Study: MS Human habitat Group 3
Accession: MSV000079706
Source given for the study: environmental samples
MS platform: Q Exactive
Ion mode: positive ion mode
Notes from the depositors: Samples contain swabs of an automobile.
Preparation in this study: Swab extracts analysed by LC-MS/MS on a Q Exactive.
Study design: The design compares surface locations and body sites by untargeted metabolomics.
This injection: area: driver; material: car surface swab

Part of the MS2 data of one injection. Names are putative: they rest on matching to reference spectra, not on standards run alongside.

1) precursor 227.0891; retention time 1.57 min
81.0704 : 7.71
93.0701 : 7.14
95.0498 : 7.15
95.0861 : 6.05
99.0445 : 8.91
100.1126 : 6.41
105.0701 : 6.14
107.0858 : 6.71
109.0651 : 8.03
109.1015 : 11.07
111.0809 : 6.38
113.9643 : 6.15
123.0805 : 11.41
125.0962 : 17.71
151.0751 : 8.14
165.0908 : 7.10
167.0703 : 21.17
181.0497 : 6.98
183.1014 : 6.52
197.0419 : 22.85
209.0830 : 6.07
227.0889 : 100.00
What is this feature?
C9H16NaO5+; most likely C9H16O5 as [M+Na]+. No structure assigned. This ion alone may not settle the call. Estimated probability 0.91.
Annotated peaks: 81.0704 C6H9+ (loss of C3H7NaO5); 93.0701 C7H9+ (loss of C2H7NaO5); 95.0498 C6H7O+ (loss of C3H9NaO4); 95.0861 C7H11+ (loss of C2H5NaO5); 99.0445 C5H7O2+ (loss of C4H9NaO3); 105.0701 C8H9+ (loss of CH7NaO5); 107.0858 C8H11+ (loss of CH5NaO5); 109.0651 C7H9O+ (loss of C2H7NaO4); 109.1015 C8H13+ (loss of CH3NaO5); 111.0809 C7H11O+ (loss of C2H5NaO4); 123.0805 C8H11O+ (loss of CH5NaO4); 151.0751 C9H11O2+ (loss of H5NaO3); 167.0703 C9H11O3+ (loss of H5NaO2); 197.0419 C7H10NaO5+ (loss of C2H6); 227.0889 C9H16NaO5+ (precursor)

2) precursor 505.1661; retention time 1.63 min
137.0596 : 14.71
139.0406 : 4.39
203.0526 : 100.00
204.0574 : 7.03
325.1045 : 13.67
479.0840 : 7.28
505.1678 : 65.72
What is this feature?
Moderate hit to Hovetrichoside A, COc1cc(C(CO)C(OC2OC(CO)C(O)C(O)C2O)c2ccc(O)c(OC)c2)ccc1O; C23H30O11 as [M+Na]+. The formula is firmer than the structure.
Annotated peaks: 137.0596 C8H9O2+; 203.0526 C6H12NaO6+; 325.1045 C17H18NaO5+ (loss of C6H12O6); 505.1678 C23H30NaO11+ (precursor)

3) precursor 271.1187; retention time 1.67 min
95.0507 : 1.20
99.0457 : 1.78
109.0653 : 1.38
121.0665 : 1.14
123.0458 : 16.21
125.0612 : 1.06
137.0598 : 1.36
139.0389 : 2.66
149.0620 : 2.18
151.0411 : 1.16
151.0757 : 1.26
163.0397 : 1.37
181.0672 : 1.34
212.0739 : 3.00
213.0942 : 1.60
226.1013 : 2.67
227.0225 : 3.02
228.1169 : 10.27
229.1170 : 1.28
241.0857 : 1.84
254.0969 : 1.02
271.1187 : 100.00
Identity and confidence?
No annotation.

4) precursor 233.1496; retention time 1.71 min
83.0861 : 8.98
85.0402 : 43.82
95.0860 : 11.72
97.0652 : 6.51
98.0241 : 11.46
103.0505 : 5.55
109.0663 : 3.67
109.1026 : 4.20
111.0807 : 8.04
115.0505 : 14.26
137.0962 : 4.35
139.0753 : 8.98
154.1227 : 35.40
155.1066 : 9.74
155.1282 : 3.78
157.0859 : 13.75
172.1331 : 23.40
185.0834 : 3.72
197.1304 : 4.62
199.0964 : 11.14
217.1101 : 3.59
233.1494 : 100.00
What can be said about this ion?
Composition C10H21N2O4+; not identified further. Estimated probability 0.99.
Annotated peaks: 83.0861 C6H11+ (loss of C4H10N2O4); 85.0402 C3H5N2O+ (loss of C7H16O3); 95.0860 C7H11+ (loss of C3H10N2O4); 97.0652 C6H9O+ (loss of C4H12N2O3); 98.0241 C4H4NO2+ (loss of C6H17NO2); 103.0505 C3H7N2O2+ (loss of C7H14O2); 111.0807 C7H11O+ (loss of C3H10N2O3); 115.0505 C4H7N2O2+ (loss of C6H14O2); 137.0962 C9H13O+ (loss of CH8N2O3); 139.0753 C8H11O2+ (loss of C2H10N2O2); 154.1227 C9H16NO+ (loss of CH5NO3); 155.1066 C9H15O2+ (loss of CH6N2O2); 157.0859 C8H13O3+ (loss of C2H8N2O); 172.1331 C9H18NO2+ (loss of CH3NO2); 233.1494 C10H21N2O4+ (precursor)

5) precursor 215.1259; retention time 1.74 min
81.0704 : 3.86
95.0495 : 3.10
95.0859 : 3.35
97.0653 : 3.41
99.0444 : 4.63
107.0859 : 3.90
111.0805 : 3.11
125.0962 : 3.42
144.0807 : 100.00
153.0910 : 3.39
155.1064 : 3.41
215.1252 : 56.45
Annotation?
Unknown.

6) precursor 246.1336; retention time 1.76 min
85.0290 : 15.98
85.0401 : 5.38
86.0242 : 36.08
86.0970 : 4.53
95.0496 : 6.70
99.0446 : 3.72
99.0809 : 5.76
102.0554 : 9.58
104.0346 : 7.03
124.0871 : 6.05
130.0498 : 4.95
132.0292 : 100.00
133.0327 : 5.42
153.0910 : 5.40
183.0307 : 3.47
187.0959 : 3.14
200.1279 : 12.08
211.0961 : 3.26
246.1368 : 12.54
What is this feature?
C11H20NO5+; most likely C11H19NO5 as [M+H]+. No structure assigned. Likely class: Carboxylic acids and derivatives. Estimated probability 0.94.
Annotated peaks: 85.0290 C4H5O2+ (loss of C7H15NO3); 86.0242 C3H4NO2+ (loss of C8H16O3); 86.0970 C5H12N+ (loss of C6H8O5); 95.0496 C6H7O+ (loss of C5H13NO4); 99.0809 C6H11O+ (loss of C5H9NO4); 102.0554 C4H8NO2+ (loss of C7H12O3); 104.0346 C3H6NO3+ (loss of C8H14O2); 130.0498 C5H8NO3+ (loss of C6H12O2); 132.0292 C4H6NO4+ (loss of C7H14O); 153.0910 C9H13O2+ (loss of C2H7NO3); 200.1279 C10H18NO3+ (loss of CH2O2); 246.1368 C11H20NO5+ (precursor)
Ranked candidates for C11H19NO5 [M+H]+: CCCCCC(=O)CC(NCC(=O)O)C(=O)O (in silico): 21%; other: 79%

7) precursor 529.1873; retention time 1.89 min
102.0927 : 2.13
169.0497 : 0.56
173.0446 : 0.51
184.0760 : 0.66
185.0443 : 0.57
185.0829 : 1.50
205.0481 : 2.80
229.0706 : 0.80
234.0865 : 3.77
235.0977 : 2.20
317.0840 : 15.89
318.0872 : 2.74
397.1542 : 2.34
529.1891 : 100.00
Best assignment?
C22H34NaO13+; most likely C22H34O13 as [M+Na]+. No structure assigned. Estimated probability 0.93.
Annotated peaks: 205.0481 C9H10NaO4+; 229.0706 C10H13O6+; 234.0865 C11H15NaO4+•; 235.0977 C13H15O4+; 317.0840 C11H18NaO9+; 529.1891 C22H34NaO13+ (precursor)

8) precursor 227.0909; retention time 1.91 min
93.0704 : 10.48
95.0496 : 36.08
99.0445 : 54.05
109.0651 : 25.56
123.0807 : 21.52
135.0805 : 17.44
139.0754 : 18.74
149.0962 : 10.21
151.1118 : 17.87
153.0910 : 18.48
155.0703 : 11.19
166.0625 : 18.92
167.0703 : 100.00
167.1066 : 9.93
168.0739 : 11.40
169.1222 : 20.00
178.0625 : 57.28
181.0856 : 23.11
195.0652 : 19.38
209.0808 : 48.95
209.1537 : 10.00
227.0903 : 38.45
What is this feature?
Composition C11H15O5+; not identified further. Estimated probability 1.00.
Annotated peaks: 93.0704 C7H9+ (loss of C4H6O5); 95.0496 C6H7O+ (loss of C5H8O4); 99.0445 C5H7O2+ (loss of C6H8O3); 109.0651 C7H9O+ (loss of C4H6O4); 123.0807 C8H11O+ (loss of C3H4O4); 135.0805 C9H11O+ (loss of C2H4O4); 139.0754 C8H11O2+ (loss of C3H4O3); 149.0962 C10H13O+ (loss of CH2O4); 153.0910 C9H13O2+ (loss of C2H2O3); 155.0703 C8H11O3+ (loss of C3H4O2); 166.0625 C9H10O3+•; 167.0703 C9H11O3+ (loss of C2H4O2); 178.0625 C10H10O3+•; 181.0856 C10H13O3+ (loss of CH2O2); 195.0652 C10H11O4+ (loss of CH4O); 209.0808 C11H13O4+ (loss of H2O); 227.0903 C11H15O5+ (precursor)

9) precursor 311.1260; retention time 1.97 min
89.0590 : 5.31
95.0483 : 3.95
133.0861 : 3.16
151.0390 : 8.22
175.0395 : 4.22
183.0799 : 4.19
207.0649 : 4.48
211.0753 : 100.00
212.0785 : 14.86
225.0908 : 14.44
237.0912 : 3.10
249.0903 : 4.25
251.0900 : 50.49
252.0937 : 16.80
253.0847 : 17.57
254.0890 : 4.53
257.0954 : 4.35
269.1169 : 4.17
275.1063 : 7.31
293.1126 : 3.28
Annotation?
No confident match or formula.

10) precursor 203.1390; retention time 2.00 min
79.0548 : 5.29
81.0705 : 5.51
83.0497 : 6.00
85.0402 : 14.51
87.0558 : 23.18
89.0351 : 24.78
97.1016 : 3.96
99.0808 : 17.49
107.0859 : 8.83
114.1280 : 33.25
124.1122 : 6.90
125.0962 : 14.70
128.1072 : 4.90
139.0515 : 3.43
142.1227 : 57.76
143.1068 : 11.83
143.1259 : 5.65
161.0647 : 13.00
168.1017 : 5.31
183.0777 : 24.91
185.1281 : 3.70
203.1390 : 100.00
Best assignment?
Composition C9H19N2O3+; not identified further. Estimated probability 0.99.
Annotated peaks: 79.0548 C6H7+ (loss of C3H12N2O3); 81.0705 C6H9+ (loss of C3H10N2O3); 83.0497 C5H7O+ (loss of C4H12N2O2); 85.0402 C3H5N2O+ (loss of C6H14O2); 87.0558 C3H7N2O+ (loss of C6H12O2); 89.0351 C2H5N2O2+ (loss of C7H14O); 97.1016 C7H13+ (loss of C2H6N2O3); 99.0808 C6H11O+ (loss of C3H8N2O2); 107.0859 C8H11+ (loss of CH8N2O3); 114.1280 C7H16N+ (loss of C2H3NO3); 124.1122 C8H14N+ (loss of CH5NO3); 128.1072 C7H14NO+ (loss of C2H5NO2); 142.1227 C8H16NO+ (loss of CH3NO2); 143.1068 C8H15O2+ (loss of CH4N2O); 168.1017 C9H14NO2+ (loss of H2O + NH3); 185.1281 C9H17N2O2+ (loss of H2O); 203.1390 C9H19N2O3+ (precursor)

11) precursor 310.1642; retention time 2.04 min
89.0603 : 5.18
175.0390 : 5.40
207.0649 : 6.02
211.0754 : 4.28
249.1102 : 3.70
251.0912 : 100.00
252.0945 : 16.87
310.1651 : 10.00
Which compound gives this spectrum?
C16H24NO5, seen as [M]+. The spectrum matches Sinapine, COc1cc(C=CC(=O)OCC[N+](C)(C)C)cc(OC)c1O (MSI level 2). A positional isomer or stereoisomer could give the same spectrum.
Annotated peaks: 207.0649 C11H11O4+ from *C(=O)C=Cc1cc(OC)c(O)c(OC)c1; 251.0912 C13H15O5+ from *CCOC(=O)C=Cc1cc(OC)c(O)c(OC)c1; 310.1651 C16H24NO5+ (precursor)

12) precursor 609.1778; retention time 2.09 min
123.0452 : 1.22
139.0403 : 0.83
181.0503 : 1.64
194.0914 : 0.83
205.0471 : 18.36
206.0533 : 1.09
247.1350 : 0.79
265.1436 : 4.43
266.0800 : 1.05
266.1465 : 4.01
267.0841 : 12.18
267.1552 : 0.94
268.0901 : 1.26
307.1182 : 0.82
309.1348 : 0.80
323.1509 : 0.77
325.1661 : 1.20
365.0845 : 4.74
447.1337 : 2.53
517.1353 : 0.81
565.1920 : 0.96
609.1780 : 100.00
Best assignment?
C26H34NaO15+; most likely C26H34O15 as [M+Na]+. No structure assigned. Likely class: Tannins. Estimated probability 0.97.
Annotated peaks: 123.0452 C7H7O2+; 181.0503 C9H9O4+; 205.0471 C9H10NaO4+; 265.1436 C15H21O4+; 267.0841 C11H16NaO6+; 307.1182 C16H19O6+; 309.1348 C16H21O6+; 323.1509 C17H23O6+; 325.1661 C17H25O6+; 365.0845 C15H18NaO9+; 565.1920 C25H34NaO13+ (loss of CO2); 609.1780 C26H34NaO15+ (precursor)
Ranked candidates for C26H34O15 [M+Na]+: COc1cc(C(=O)OCC2OC(OC(CO)C(O)c3cc(OC)c(O)c(OC)c3)C(O)C(O)C2O)cc(OC)c1O: 31%; COc1cc(C(=O)OCC2OC(Oc3c(OC)cc(C(O)C(O)CO)cc3OC)C(O)C(O)C2O)cc(OC)c1O (in silico): 11%; other: 58%

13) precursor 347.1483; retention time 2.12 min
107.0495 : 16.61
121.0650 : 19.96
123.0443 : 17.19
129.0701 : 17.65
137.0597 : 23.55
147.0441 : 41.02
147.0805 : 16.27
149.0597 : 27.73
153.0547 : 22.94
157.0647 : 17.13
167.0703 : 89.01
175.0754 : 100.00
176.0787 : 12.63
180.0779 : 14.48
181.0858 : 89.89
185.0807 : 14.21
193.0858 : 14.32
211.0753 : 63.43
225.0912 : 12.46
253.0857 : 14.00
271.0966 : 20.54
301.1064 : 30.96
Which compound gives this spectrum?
Composition C19H23O6+; not identified further. Estimated probability 1.00.
Annotated peaks: 107.0495 C7H7O+; 121.0650 C8H9O+; 123.0443 C7H7O2+; 129.0701 C10H9+; 137.0597 C8H9O2+; 147.0441 C9H7O2+; 147.0805 C10H11O+; 149.0597 C9H9O2+ (loss of C10H14O4); 153.0547 C8H9O3+ (loss of C11H14O3); 157.0647 C11H9O+ (loss of C8H14O5); 167.0703 C9H11O3+ (loss of C10H12O3); 175.0754 C11H11O2+ (loss of C8H12O4); 180.0779 C10H12O3+•; 181.0858 C10H13O3+ (loss of C9H10O3); 185.0807 C9H13O4+ (loss of C10H10O2); 193.0858 C11H13O3+ (loss of C8H10O3); 211.0753 C14H11O2+ (loss of C5H12O4); 225.0912 C15H13O2+ (loss of C4H10O4); 253.0857 C16H13O3+ (loss of C3H10O3); 271.0966 C16H15O4+ (loss of C3H8O2); 301.1064 C17H17O5+ (loss of C2H6O)

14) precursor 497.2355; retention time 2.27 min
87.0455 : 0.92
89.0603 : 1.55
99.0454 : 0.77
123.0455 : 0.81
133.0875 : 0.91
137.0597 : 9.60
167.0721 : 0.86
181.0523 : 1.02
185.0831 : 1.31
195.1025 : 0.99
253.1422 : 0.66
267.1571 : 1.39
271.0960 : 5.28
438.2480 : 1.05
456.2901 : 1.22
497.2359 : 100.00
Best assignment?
Unassigned.

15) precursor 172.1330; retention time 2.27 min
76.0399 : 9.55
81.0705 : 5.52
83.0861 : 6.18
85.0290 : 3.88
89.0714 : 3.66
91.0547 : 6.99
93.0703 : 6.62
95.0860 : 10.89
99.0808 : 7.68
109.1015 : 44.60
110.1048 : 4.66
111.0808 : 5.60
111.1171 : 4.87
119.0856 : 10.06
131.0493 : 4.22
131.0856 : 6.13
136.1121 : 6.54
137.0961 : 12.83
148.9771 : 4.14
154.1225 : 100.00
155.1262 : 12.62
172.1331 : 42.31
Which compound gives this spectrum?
Composition C9H18NO2+; not identified further. Estimated probability 1.00.
Annotated peaks: 76.0399 C2H6NO2+ (loss of C7H12); 81.0705 C6H9+ (loss of C3H9NO2); 83.0861 C6H11+ (loss of C3H7NO2); 91.0547 C7H7+ (loss of C2H11NO2); 93.0703 C7H9+ (loss of C2H9NO2); 95.0860 C7H11+ (loss of C2H7NO2); 99.0808 C6H11O+ (loss of C3H7NO); 109.1015 C8H13+ (loss of CH5NO2); 111.0808 C7H11O+ (loss of C2H7NO); 111.1171 C8H15+ (loss of CH3NO2); 119.0856 C9H11+ (loss of 2 H2O + NH3); 136.1121 C9H14N+ (loss of 2 H2O); 137.0961 C9H13O+ (loss of H2O + NH3); 154.1225 C9H16NO+ (loss of H2O); 172.1331 C9H18NO2+ (precursor)

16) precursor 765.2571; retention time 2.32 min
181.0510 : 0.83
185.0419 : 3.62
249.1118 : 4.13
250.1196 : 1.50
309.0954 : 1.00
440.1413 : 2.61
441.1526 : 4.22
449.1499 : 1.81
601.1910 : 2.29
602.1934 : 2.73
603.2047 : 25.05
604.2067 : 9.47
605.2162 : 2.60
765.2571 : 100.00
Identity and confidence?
[M+Na]+ of Eleutheroside E (C34H46O18); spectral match. COc1cc(C2OCC3C(c4cc(OC)c(OC5OC(CO)C(O)C(O)C5O)c(OC)c4)OCC23)cc(OC)c1OC1OC(CO)C(O)C(O)C1O Isomers are not excluded.
Annotated peaks: 185.0419 C6H10NaO5+; 441.1526 C22H26NaO8+; 601.1910 C28H34NaO13+ (loss of C6H12O5); 603.2047 C28H36NaO13+ (loss of C6H10O5); 765.2571 C34H46NaO18+ (precursor)

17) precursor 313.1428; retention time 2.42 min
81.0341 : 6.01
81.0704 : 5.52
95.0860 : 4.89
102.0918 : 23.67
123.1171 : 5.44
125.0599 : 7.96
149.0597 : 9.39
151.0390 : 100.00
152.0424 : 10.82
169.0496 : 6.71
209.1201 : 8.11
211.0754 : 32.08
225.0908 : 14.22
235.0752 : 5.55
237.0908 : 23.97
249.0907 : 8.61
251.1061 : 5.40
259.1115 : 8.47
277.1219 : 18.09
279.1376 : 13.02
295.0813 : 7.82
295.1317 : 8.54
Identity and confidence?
Composition C19H21O4+; not identified further. Estimated probability 0.98.
Annotated peaks: 81.0341 C5H5O+; 81.0704 C6H9+; 95.0860 C7H11+; 123.1171 C9H15+ (loss of C10H6O4); 125.0599 C7H9O2+ (loss of C12H12O2); 149.0597 C9H9O2+ (loss of C10H12O2); 151.0390 C8H7O3+ (loss of C11H14O); 169.0496 C8H9O4+ (loss of C11H12); 211.0754 C14H11O2+ (loss of C5H10O2); 225.0908 C15H13O2+ (loss of C4H8O2); 235.0752 C16H11O2+ (loss of C3H10O2); 237.0908 C16H13O2+ (loss of C3H8O2); 249.0907 C17H13O2+ (loss of C2H8O2); 251.1061 C17H15O2+ (loss of C2H6O2); 259.1115 C19H15O+ (loss of 3 H2O); 277.1219 C19H17O2+ (loss of 2 H2O); 295.1317 C19H19O3+ (loss of H2O)

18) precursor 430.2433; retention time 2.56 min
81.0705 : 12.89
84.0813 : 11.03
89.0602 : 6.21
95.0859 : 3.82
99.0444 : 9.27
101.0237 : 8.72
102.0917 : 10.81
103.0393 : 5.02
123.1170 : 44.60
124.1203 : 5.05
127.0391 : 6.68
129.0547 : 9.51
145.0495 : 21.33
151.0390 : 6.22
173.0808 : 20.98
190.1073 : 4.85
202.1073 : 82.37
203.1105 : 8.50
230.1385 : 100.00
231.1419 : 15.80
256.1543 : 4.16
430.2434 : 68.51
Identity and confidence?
C21H36NO8+; most likely C21H35NO8 as [M+H]+. No structure assigned. Estimated probability 0.91.
Annotated peaks: 81.0705 C6H9+; 84.0813 C5H10N+; 89.0602 C4H9O2+; 99.0444 C5H7O2+; 101.0237 C4H5O3+; 102.0917 C5H12NO+; 103.0393 C4H7O3+; 123.1170 C9H15+; 127.0391 C6H7O3+; 129.0547 C6H9O3+; 145.0495 C6H9O4+; 151.0390 C8H7O3+; 173.0808 C8H13O4+; 190.1073 C8H16NO4+; 202.1073 C9H16NO4+; 230.1385 C11H20NO4+; 256.1543 C13H22NO4+ (loss of C8H14O4); 430.2434 C21H36NO8+ (precursor)
Ranked candidates for C21H35NO8 [M+H]+: CCOC(=O)CCC(=O)OCCN1C(C)(C)CC(OC(=O)CCC(=O)O)CC1(C)C (in silico): 20%; other: 80%

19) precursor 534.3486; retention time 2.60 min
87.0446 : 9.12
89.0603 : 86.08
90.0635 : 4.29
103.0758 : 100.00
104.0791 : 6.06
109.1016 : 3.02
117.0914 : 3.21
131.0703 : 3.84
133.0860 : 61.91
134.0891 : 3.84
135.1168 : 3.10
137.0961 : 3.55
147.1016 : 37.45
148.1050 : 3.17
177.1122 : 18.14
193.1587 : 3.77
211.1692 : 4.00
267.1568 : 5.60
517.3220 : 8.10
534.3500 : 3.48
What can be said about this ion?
C23H52NO12+; most likely C23H48O12 as [M+NH4]+. No structure assigned. Estimated probability 1.00.
Annotated peaks: 87.0446 C4H7O2+; 89.0603 C4H9O2+; 103.0758 C5H11O2+; 147.1016 C7H15O3+; 177.1122 C8H17O4+; 517.3220 C23H49O12+ (loss of NH3); 534.3500 C23H52NO12+ (precursor)
Ranked candidates for C23H48O12 [M+NH4]+: COCCOCCOCCOCCOCCOCCOCCOCCOCCOCCOCCO: 47%; other: 53%

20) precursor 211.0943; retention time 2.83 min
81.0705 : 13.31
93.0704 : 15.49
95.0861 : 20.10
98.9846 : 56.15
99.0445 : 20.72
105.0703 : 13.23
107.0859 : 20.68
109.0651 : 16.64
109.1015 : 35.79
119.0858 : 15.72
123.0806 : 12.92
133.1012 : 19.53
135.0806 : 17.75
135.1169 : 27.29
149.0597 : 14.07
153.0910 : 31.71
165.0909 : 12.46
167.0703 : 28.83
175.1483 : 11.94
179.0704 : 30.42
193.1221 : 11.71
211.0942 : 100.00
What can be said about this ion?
C9H16NaO4+; most likely C9H16O4 as [M+Na]+. No structure assigned. Likely class: Fatty Acyls. This ion alone may not settle the call. Estimated probability 0.91.
Annotated peaks: 81.0705 C6H9+ (loss of C3H7NaO4); 93.0704 C7H9+ (loss of C2H7NaO4); 95.0861 C7H11+ (loss of C2H5NaO4); 99.0445 C5H7O2+ (loss of C4H9NaO2); 105.0703 C8H9+ (loss of CH7NaO4); 107.0859 C8H11+ (loss of CH5NaO4); 109.0651 C7H9O+ (loss of C2H7NaO3); 109.1015 C8H13+ (loss of CH3NaO4); 119.0858 C9H11+ (loss of H5NaO4); 123.0806 C8H11O+ (loss of CH5NaO3); 135.0806 C9H11O+ (loss of H5NaO3); 153.0910 C9H13O2+ (loss of H3NaO2); 211.0942 C9H16NaO4+ (precursor)

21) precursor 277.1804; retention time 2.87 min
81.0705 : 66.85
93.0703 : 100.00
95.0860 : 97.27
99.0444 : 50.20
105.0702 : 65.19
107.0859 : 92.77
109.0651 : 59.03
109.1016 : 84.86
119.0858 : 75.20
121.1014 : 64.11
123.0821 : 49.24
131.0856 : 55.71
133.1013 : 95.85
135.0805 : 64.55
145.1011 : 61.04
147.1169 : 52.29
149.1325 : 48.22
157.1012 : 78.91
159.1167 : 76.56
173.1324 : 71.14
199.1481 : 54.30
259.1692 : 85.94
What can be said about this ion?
No annotation.

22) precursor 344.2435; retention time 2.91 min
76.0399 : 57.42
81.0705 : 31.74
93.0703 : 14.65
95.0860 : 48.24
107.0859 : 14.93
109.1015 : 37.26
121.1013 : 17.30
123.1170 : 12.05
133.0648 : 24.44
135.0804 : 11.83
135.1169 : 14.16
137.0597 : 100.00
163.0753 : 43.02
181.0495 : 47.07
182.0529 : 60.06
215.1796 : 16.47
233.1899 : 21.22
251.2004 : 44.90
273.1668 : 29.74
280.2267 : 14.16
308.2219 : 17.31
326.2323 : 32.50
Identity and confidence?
C18H34NO5+; most likely C18H33NO5 as [M+H]+. No structure assigned. Likely class: Carboxylic acids and derivatives. Estimated probability 0.94.
Annotated peaks: 76.0399 C2H6NO2+; 81.0705 C6H9+; 93.0703 C7H9+; 95.0860 C7H11+; 107.0859 C8H11+; 109.1015 C8H13+; 121.1013 C9H13+; 123.1170 C9H15+; 133.0648 C9H9O+; 135.0804 C9H11O+; 135.1169 C10H15+; 137.0597 C8H9O2+; 163.0753 C10H11O2+ (loss of C8H23NO3); 181.0495 C9H9O4+ (loss of C9H25NO); 215.1796 C16H23+ (loss of C2H11NO5); 233.1899 C16H25O+ (loss of C2H9NO4); 251.2004 C16H27O2+ (loss of C2H7NO3); 280.2267 C17H30NO2+ (loss of CH2O2 + H2O); 308.2219 C18H30NO3+ (loss of 2 H2O); 326.2323 C18H32NO4+ (loss of H2O)
Ranked candidates for C18H33NO5 [M+H]+: O=C(O)CNC(=O)CCCCCCCCC(=O)CCCCCCO (in silico): 13%; other: 87%

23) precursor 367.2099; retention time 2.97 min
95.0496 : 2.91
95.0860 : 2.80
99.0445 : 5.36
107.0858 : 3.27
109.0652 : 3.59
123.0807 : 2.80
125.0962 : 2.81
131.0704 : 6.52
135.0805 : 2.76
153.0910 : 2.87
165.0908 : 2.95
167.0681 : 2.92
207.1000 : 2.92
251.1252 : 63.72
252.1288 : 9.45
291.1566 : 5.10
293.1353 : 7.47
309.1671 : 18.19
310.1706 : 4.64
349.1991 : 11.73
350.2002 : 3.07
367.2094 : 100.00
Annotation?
Composition C18H32NaO6+; not identified further. This ion alone may not settle the call. Estimated probability 0.95.
Annotated peaks: 95.0496 C6H7O+; 95.0860 C7H11+; 99.0445 C5H7O2+; 107.0858 C8H11+; 109.0652 C7H9O+; 123.0807 C8H11O+; 131.0704 C6H11O3+; 135.0805 C9H11O+; 153.0910 C9H13O2+; 165.0908 C10H13O2+; 167.0681 C7H12NaO3+; 207.1000 C10H16NaO3+ (loss of C8H16O3); 251.1252 C12H20NaO4+ (loss of C6H12O2); 291.1566 C15H24NaO4+ (loss of C3H8O2); 293.1353 C14H22NaO5+ (loss of C4H10O); 309.1671 C15H26NaO5+ (loss of C3H6O); 349.1991 C18H30NaO5+ (loss of H2O); 367.2094 C18H32NaO6+ (precursor)

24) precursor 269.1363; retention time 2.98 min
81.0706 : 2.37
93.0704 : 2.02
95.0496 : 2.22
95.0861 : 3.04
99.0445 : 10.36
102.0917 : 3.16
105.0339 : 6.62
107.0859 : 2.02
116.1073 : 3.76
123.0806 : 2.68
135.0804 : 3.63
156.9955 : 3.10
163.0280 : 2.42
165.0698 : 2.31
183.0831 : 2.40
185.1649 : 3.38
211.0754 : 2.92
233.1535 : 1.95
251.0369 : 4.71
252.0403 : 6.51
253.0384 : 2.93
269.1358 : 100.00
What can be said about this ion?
C12H22NaO5+; most likely C12H22O5 as [M+Na]+. No structure assigned. This ion alone may not settle the call. Estimated probability 0.90.
Annotated peaks: 81.0706 C6H9+ (loss of C6H13NaO5); 93.0704 C7H9+ (loss of C5H13NaO5); 95.0496 C6H7O+ (loss of C6H15NaO4); 95.0861 C7H11+ (loss of C5H11NaO5); 99.0445 C5H7O2+ (loss of C7H15NaO3); 105.0339 C7H5O+ (loss of C5H17NaO4); 107.0859 C8H11+ (loss of C4H11NaO5); 123.0806 C8H11O+ (loss of C4H11NaO4); 135.0804 C9H11O+ (loss of C3H11NaO4); 269.1358 C12H22NaO5+ (precursor)

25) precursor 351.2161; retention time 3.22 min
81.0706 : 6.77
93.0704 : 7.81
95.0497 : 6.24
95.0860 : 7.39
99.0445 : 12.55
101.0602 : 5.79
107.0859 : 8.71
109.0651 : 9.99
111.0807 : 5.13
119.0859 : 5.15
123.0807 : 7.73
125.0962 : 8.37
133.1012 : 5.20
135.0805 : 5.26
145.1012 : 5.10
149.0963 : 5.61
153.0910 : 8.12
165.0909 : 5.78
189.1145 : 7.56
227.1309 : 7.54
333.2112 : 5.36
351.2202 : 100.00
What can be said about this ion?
Unknown.
